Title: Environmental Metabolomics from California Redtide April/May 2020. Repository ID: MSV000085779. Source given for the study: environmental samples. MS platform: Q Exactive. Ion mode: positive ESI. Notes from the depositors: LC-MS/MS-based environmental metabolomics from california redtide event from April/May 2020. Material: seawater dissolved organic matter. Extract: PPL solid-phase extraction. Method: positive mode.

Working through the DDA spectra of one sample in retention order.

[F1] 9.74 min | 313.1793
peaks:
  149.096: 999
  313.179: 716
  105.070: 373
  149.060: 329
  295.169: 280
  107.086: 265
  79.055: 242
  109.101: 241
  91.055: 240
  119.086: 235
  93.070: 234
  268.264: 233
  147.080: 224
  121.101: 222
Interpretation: The ion is C20H25O3+.
Peak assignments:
  79.055: C6H7+
  91.055: C7H7+
  93.070: C7H9+
  105.070: C8H9+
  107.086: C8H11+
  109.101: C8H13+
  119.086: C9H11+
  121.101: C9H13+
  147.080: C10H11O+
  149.060: C9H9O2+
  149.096: C10H13O+
  295.169: C20H23O2+
  313.179: C20H25O3+ (precursor)

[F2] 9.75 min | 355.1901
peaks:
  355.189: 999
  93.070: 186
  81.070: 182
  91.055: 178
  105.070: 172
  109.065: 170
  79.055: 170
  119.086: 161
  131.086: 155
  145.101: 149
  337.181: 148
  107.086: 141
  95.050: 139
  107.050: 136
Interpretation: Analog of Canrenoic acid (CC12CCC(=O)C=C1C=CC1C2CCC2(C)C1CCC2(O)CCC(=O)O); mass difference -4.0313, -H4. That gives C22H26O4 ([M+H]+). Most simply four fewer hydrogens (two more double bonds or rings), position undetermined. The link is tentative.
Peak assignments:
  79.055: C6H7+
  81.070: C6H9+
  91.055: C7H7+
  93.070: C7H9+
  95.050: C6H7O+
  105.070: C8H9+
  107.050: C7H7O+
  107.086: C8H11+
  109.065: C7H9O+
  119.086: C9H11+
  131.086: C10H11+
  145.101: C11H13+
  355.189: C22H27O4+ (precursor)

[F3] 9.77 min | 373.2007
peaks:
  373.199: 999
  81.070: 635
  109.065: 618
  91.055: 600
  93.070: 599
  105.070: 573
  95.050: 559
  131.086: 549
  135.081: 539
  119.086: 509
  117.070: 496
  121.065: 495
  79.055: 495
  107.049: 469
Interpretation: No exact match. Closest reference: Bufarenogin, CC12CCC(O)CC1CCC1C2C(=O)C(O)C2(C)C(c3ccc(=O)oc3)CCC12O ([M+H]+ 417.2272), shifted by -44.0262 (-C2H4O). Likely C22H28O5, observed as [M+H]+. The link is tentative.
Peak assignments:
  79.055: C6H7+
  81.070: C6H9+
  91.055: C7H7+
  93.070: C7H9+
  95.050: C6H7O+
  105.070: C8H9+
  107.049: C7H7O+
  109.065: C7H9O+
  117.070: C9H9+
  119.086: C9H11+
  121.065: C8H9O+
  131.086: C10H11+
  373.199: C22H29O5+ (precursor)

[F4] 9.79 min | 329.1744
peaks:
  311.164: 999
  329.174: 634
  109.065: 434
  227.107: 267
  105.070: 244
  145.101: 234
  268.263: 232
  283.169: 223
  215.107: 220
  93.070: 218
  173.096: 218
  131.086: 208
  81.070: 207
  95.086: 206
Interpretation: The ion is C20H25O4+.
Peak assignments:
  81.070: C6H9+
  93.070: C7H9+
  95.086: C7H11+
  105.070: C8H9+
  109.065: C7H9O+
  131.086: C10H11+
  145.101: C11H13+
  173.096: C12H13O+
  215.107: C14H15O2+
  227.107: C15H15O2+
  283.169: C19H23O2+
  311.164: C20H23O3+
  329.174: C20H25O4+ (precursor)

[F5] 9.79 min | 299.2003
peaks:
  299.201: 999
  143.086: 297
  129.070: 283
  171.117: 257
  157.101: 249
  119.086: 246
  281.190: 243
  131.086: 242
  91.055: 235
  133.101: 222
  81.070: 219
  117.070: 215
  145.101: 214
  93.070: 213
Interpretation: The ion is C20H27O2+.
Peak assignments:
  81.070: C6H9+
  91.055: C7H7+
  93.070: C7H9+
  117.070: C9H9+
  119.086: C9H11+
  129.070: C10H9+
  131.086: C10H11+
  133.101: C10H13+
  143.086: C11H11+
  145.101: C11H13+
  157.101: C12H13+
  171.117: C13H15+
  281.190: C20H25O+
  299.201: C20H27O2+ (precursor)
